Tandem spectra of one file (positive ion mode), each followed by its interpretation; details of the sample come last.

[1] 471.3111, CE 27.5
dominant: 81.0706 [C6H9+] 95.0861 [C7H11+] 109.1017 [C8H13+] 121.1016 [C9H13+] 133.1014 [C10H13+] 381.2787 [C26H37O2+ (C3H6O3 lost)] 425.3053 [C28H41O3+ (CH2O2 lost)] 471.3105 [precursor] | intermediate: 67.0551 [C5H7+] 69.0707 [C5H9+] 79.0549 [C6H7+] 93.0705 [C7H9+] 105.0704 [C8H9+] 107.0860 [C8H11+] 119.0860 [C9H11+] 123.1171 [C9H15+] 131.0857 [C10H11+] 135.1169 [C10H15+] 145.1014 [C11H13+] 147.1170 [C11H15+] 157.1011 [C12H13+] 159.1171 [C12H15+] 171.1172 [C13H15+] 173.1328 [C13H17+] 185.1326 [C14H17+] 187.1484 [C14H19+] 197.1327 [C15H17+] 199.1481 [C15H19+] 229.1954 [C17H25+] 257.2256 [C19H29+] 285.2211 [C20H29O+] 287.1649 [C18H23O3+] 381.3175 [C27H41O+ (C2H2O4 lost)] 407.2942 [C28H39O2+ (CH2O2 + H2O lost)] 427.3207 [C28H43O3+ (CO2 lost)] 453.2983
ID: Ion formula C29H43O5+; adduct and structure open.

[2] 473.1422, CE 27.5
dominant: 411.1415 [C21H24NaO7+ (CH2O3 lost)] 473.1418 [precursor] | intermediate: 315.0841 [C15H16NaO6+] 427.1369 [C21H24NaO8+ (CH2O2 lost)] 455.1306 [C22H24NaO9+ (H2O lost)] | minor: 93.0704 103.0547 131.0493 [C9H7O+] 163.0369 [C7H8NaO3+] 169.0471 181.0474 331.0787 [C15H16NaO7+] 333.0941 [C15H18NaO7+]
ID: Likely formula C22H26O10 ([M+Na]+, ion C22H26NaO10+).

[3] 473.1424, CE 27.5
dominant: 411.1415 [C21H24NaO7+ (CH2O3 lost)] 473.1414 [precursor] | intermediate: 315.0838 [C15H16NaO6+] 427.1366 [C21H24NaO8+ (CH2O2 lost)] 455.1316 [C22H24NaO9+ (H2O lost)] | minor: 67.0551 [C5H7+] 69.0705 79.0551 [C6H7+] 81.0341 81.0707 [C6H9+] 85.0290 91.0548 [C7H7+] 93.0704 [C7H9+] 95.0859 [C7H11+] 97.0288 97.0650 99.0445 103.0547 105.0703 [C8H9+] 107.0495 [C7H7O+] 107.0861 [C8H11+] 109.1015 119.0492 119.0857 121.1015 [C9H13+] 131.0494 [C9H7O+] 133.1012 [C10H13+] 147.0441 [C9H7O2+] 161.0958 163.0383 [C9H7O3+] 165.0910 [C10H13O2+] 169.0475 181.0495 [C9H9O4+] 331.0791 [C15H16NaO7+] 333.0948 [C15H18NaO7+] 441.1533
ID: Likely formula C22H26O10 ([M+Na]+, ion C22H26NaO10+).

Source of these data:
Source given for the study: Salix chienii
Acquired on: Q Exactive
Project: Reference metabolome of Salix chienii, several tissues, redundant spectra removed
